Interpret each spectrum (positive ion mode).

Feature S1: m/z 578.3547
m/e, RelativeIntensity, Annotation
55.055, 23.7, C4H7+
59.050, 39.7, C3H7O+
83.050, 17.3, C5H7O+
83.086, 41.4, C6H11+
95.049, 17.4, C6H7O+
97.101, 42.2, C7H13+
105.070, 26.1, C8H9+
107.086, 19.2, C8H11+
111.081, 25.0, C7H11O+
119.086, 17.9, C9H11+
125.096, 69.3, C8H13O+
175.097, 35.4, C8H15O4+
189.112, 52.1, C9H17O4+
201.044, 22.2, 
201.128, 100.0, C14H17O+
213.112, 35.7, C11H17O4+
219.054, 62.8, 
227.128, 71.4, C12H19O4+
245.138, 33.8, C12H21O5+
261.149, 54.8, C16H21O3+
303.111, 47.2, C16H17NO5+•
321.123, 18.4, 
321.170, 33.2, 
355.212, 28.5, C19H31O6+
373.223, 37.0, C19H33O7+
381.192, 18.9, 
387.240, 22.4, C20H35O7+
401.218, 22.5, C20H33O8+
Call: Ion formula C28H52NO11+; adduct and structure open. Elutes at 210 s.

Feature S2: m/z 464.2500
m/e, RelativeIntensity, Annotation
67.055, 6.0, C5H7+
69.070, 5.9, C5H9+
79.055, 4.4, C6H7+
81.070, 6.6, C6H9+
89.060, 4.6, C4H9O2+
91.054, 17.6, C7H7+
93.070, 7.6, C7H9+
95.086, 4.2, C7H11+
101.060, 3.2, 
105.034, 3.3, 
105.070, 27.6, C8H9+
107.086, 5.1, C8H11+
109.101, 3.6, 
114.055, 3.4, 
119.086, 21.8, C9H11+
121.101, 3.4, 
125.096, 3.3, 
133.101, 3.8, 
147.117, 100.0, C11H15+
148.120, 12.0, 
149.024, 4.3, C8H5O3+
149.060, 21.1, C9H9O2+
160.061, 8.0, C6H10NO4+
163.076, 3.6, 
165.128, 3.6, 
175.076, 4.3, C11H11O2+
193.086, 4.0, C11H13O3+
387.204, 3.3, 
Call: Ion C21H38NO10+, likely [M+NH4]+ of C21H34O10; structure open. Class: Carboxylic acids and derivatives. Elutes at 211 s.

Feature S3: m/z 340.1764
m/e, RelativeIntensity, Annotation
85.065, 6.1, C5H9O+
99.044, 10.7, C5H7O2+
105.034, 20.2, C7H5O+
113.060, 5.8, C6H9O2+
149.060, 100.0, C9H9O2+
150.063, 4.9, 
157.086, 16.2, C8H13O3+
163.076, 3.9, 
Call: Ion C17H26NO6+, likely [M+NH4]+ of C17H22O6; structure open. Class: Benzene and substituted derivatives. Elutes at 195 s.
Possible structures for C17H22O6 [M+NH4]+ (probability): CC(=O)CCCC(=O)OCCOCCOC(=O)c1ccccc1 (in silico) (16%); something else (84%)

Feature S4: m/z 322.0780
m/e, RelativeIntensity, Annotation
56.050, 8.8, C3H6N+
84.045, 98.0, C4H6NO+
85.029, 18.3, C4H5O2+
102.055, 23.9, C4H8NO2+
130.050, 43.2, C5H8NO3+
131.002, 15.0, 
149.012, 21.5, 
156.029, 10.7, C6H6NO4+
164.985, 15.8, 
166.050, 13.8, C8H8NO3+
174.040, 31.2, C6H8NO5+
194.045, 71.9, C9H8NO4+
195.048, 8.7, 
212.056, 100.0, C9H10NO5+
213.059, 12.8, 
222.040, 24.5, C10H8NO5+
228.971, 20.0, 
229.018, 25.0, C5H9O10+ loss of C6H7N
230.019, 9.0, 
240.050, 54.5, C10H10NO6+ loss of CH6O4
246.980, 23.4, 
257.063, 15.3, 
258.061, 73.9, C10H12NO7+ loss of CH2O2 + H2O
259.064, 8.5, 
276.071, 34.7, C10H14NO8+ loss of CH2O2
286.056, 11.8, C11H12NO8+ loss of 2 H2O
289.089, 30.4, 
304.066, 8.6, C11H14NO9+ loss of H2O
Call: Ion C11H16NO10+, likely [M+H]+ of C11H15NO10; structure open. Elutes at 24 s.
Possible structures for C11H15NO10 [M+H]+ (probability): O=C(O)CCC(NC(=O)CC(O)(CC(=O)O)C(=O)O)C(=O)O (37%); O=C(O)CCC(NC(=O)C(O)(CC(=O)O)CC(=O)O)C(=O)O (11%); NC(CCC(=O)O)C(=O)OC(CC(=O)O)(CC(=O)O)C(=O)O (6%); something else (46%)

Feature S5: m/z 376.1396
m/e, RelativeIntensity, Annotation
81.070, 2.6, 
85.065, 3.3, 
93.070, 2.3, 
95.086, 3.7, 
99.081, 2.5, 
105.034, 16.7, C7H5O+
107.086, 3.6, 
109.101, 2.5, 
119.086, 2.6, 
125.096, 4.1, C8H13O+
133.101, 2.0, 
137.097, 2.1, 
141.091, 8.0, C8H13O2+
149.024, 3.1, 
149.060, 100.0, C9H9O2+
150.063, 9.4, 
153.091, 2.0, 
163.076, 6.0, C10H11O2+
193.050, 9.7, C10H9O4+
193.086, 7.3, C11H13O3+
211.097, 4.1, C11H15O4+
277.216, 4.2, 
Call: Ion C19H22NO7+, likely [M+NH4]+ of C19H18O7; structure open. Elutes at 196 s.

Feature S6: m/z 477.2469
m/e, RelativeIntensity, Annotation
57.034, 2.6, 
59.050, 47.6, C3H7O+
105.034, 29.8, C7H5O+
106.037, 2.3, 
117.091, 12.5, C6H13O2+
123.044, 2.0, 
163.076, 100.0, C10H11O2+
164.079, 10.0, 
239.128, 8.0, C13H19O4+
Call: Ion formula C26H37O8+; adduct and structure open. Elutes at 180 s.
Possible structures for C13H18O4 [2M+H]+ (probability): 1-(2-hydroxypropoxy)propan-2-yl benzoate, CC(O)COCC(C)OC(=O)c1ccccc1 (30%); 3-(3-hydroxypropoxy)propyl benzoate, O=C(OCCCOCCCO)c1ccccc1 (12%); 1-(1-hydroxypropan-2-yloxy)propan-2-yl benzoate, CC(CO)OCC(C)OC(=O)c1ccccc1 (8%); 2-(2-hydroxypropoxy)propyl benzoate, CC(O)COC(C)COC(=O)c1ccccc1 (7%); something else (43%)

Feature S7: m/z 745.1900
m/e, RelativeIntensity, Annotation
67.055, 13.6, C5H7+
69.034, 42.4, C4H5O+
79.055, 13.4, C6H7+
81.034, 30.1, C5H5O+
87.045, 9.7, C4H7O2+
89.060, 28.9, C4H9O2+
91.054, 15.5, C7H7+
93.070, 14.5, C7H9+
95.049, 12.9, C6H7O+
104.992, 43.4, 
105.070, 15.6, C8H9+
121.065, 12.8, C8H9O+
129.070, 17.1, C10H9+
131.086, 13.8, C10H11+
133.066, 10.8, C9H9O+
141.070, 10.8, C11H9+
142.939, 100.0, 
155.086, 34.7, C12H11+
183.117, 44.6, C14H15+
184.949, 11.3, 
201.127, 13.8, C14H17O+
343.152, 11.7, 
385.164, 9.4, 
463.196, 10.8, 
500.990, 9.2, C10H18N2O15PS2+
565.229, 16.5, 
625.242, 28.7, C22H46N2O14PS+
745.193, 9.7, C24H46N2O18PS2+ precursor
Call: Precursor ion composition C24H46N2O18PS2+; no structure assigned. Elutes at 169 s.

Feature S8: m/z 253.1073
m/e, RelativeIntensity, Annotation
57.034, 3.0, 
69.070, 3.3, 
87.044, 42.7, C4H7O2+
88.048, 2.2, 
97.065, 10.2, C6H9O+
105.034, 37.5, C7H5O+
115.076, 41.9, C6H11O2+
149.060, 100.0, C9H9O2+
150.063, 9.5, 
163.076, 32.6, C10H11O2+ loss of C3H6O3
Call: Ion C13H17O5+, likely [M+H]+ of C13H16O5; structure open. Elutes at 187 s.

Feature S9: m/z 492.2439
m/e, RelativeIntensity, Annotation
83.049, 4.9, C5H7O+
91.054, 7.4, C7H7+
93.070, 8.4, C7H9+
95.049, 12.8, C6H7O+
105.070, 18.3, C8H9+
117.070, 13.8, C9H9+
119.086, 13.0, C9H11+
121.065, 7.0, C8H9O+
129.070, 7.7, C10H9+
131.086, 24.0, C10H11+
133.065, 4.8, C9H9O+
133.101, 38.5, C10H13+
134.105, 4.6, 
135.080, 8.4, C9H11O+
142.078, 5.1, 
147.081, 6.2, C10H11O+
147.117, 7.0, C11H15+
157.101, 33.4, C12H13+
175.112, 100.0, C12H15O+
176.115, 12.9, 
193.123, 16.0, C12H17O2+
235.133, 47.3, C14H19O3+
236.137, 7.9, 
253.144, 9.2, C14H21O4+
295.154, 38.7, C16H23O5+
296.157, 5.7, 
313.165, 4.6, C16H25O6+
355.176, 10.6, C18H27O7+
Call: Ion C22H38NO11+, likely [M+NH4]+ of C22H34O11; structure open. Elutes at 194 s.

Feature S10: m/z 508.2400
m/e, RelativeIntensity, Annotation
81.034, 5.2, C5H5O+
81.070, 4.5, C6H9+
85.029, 15.1, C4H5O2+
89.060, 6.3, C4H9O2+
91.054, 7.4, C7H7+
93.070, 25.3, C7H9+
105.070, 5.8, C8H9+
117.070, 7.9, C9H9+
129.070, 12.4, C10H9+
131.086, 95.6, C10H11+
132.089, 9.4, 
133.086, 4.8, C6H13O3+
135.080, 5.4, C9H11O+
145.101, 39.0, C11H13+
146.105, 4.6, 
149.097, 5.1, C10H13O+
155.086, 7.8, C12H11+
161.096, 4.4, C11H13O+
163.112, 5.6, C11H15O+
173.096, 59.2, C12H13O+
174.100, 7.4, 
191.107, 100.0, C12H15O2+
192.110, 14.3, 
209.118, 5.6, C12H17O3+
251.128, 10.1, C14H19O4+
311.149, 7.4, C16H23O6+
371.170, 19.2, C18H27O8+
372.173, 4.5, 
Call: Ion C22H38NO12+, likely [M+NH4]+ of C22H34O12; structure open. Elutes at 173 s.

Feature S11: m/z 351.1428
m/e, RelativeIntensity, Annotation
71.049, 4.0, C4H7O+
81.070, 5.1, C6H9+
91.054, 6.1, C7H7+
93.070, 6.6, C7H9+
95.049, 4.2, C6H7O+
95.086, 5.6, C7H11+
97.065, 7.0, C6H9O+
99.044, 4.9, C5H7O2+
99.081, 9.0, C6H11O+
105.070, 5.3, C8H9+
107.086, 7.8, C8H11+
109.101, 4.6, C8H13+
111.080, 4.3, C7H11O+
121.101, 4.6, C9H13+
125.096, 5.0, C8H13O+
131.086, 9.6, C10H11+
141.091, 5.7, C8H13O2+
149.060, 7.8, C9H9O2+
149.096, 12.9, C10H13O+
167.107, 4.1, C10H15O2+
183.102, 8.7, C10H15O3+
209.117, 7.3, C12H17O3+
231.100, 4.9, C12H16NaO3+
291.120, 50.9, C14H20NaO5+ loss of C2H4O2
292.123, 7.7, 
293.174, 11.3, 
333.206, 6.6, 
351.143, 100.0, C16H24NaO7+ precursor
Call: Ion C16H24NaO7+, likely [M+Na]+ of C16H24O7; structure open. Elutes at 170 s.

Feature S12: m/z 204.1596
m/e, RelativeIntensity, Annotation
55.018, 14.3, C3H3O+
60.045, 21.4, 
73.029, 15.4, C3H5O2+
81.070, 41.5, C6H9+
84.045, 35.3, 
95.086, 19.1, C7H11+
97.065, 25.0, C6H9O+
99.044, 14.3, C5H7O2+
109.065, 78.7, C7H9O+ loss of C3H13NO2
113.096, 21.6, C7H13O+ loss of C3H9NO2
123.081, 22.8, C8H11O+ loss of C2H11NO2
125.060, 17.5, 
125.096, 20.4, C8H13O+ loss of C2H9NO2
126.055, 49.0, 
127.075, 52.5, C7H11O2+ loss of C3H11NO
128.951, 18.2, 
138.055, 41.4, 
139.076, 18.8, 
141.091, 100.0, C8H13O2+ loss of C2H9NO
145.008, 16.4, 
149.060, 14.4, 
151.076, 19.6, 
155.107, 28.0, C9H15O2+ loss of CH7NO
163.018, 30.6, 
163.940, 29.4, 
169.086, 87.1, 
181.029, 19.2, 
187.097, 37.4, 
Call: Ion formula C10H22NO3+; adduct and structure open. Elutes at 49 s.

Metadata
Organism: Homo sapiens
Acquired on: Q Exactive
Sample metadata: method: C18 reverse phase, positive ESI, Q Exactive; time: day 6; extract: ethanol-water (9:1); material: feces
Repository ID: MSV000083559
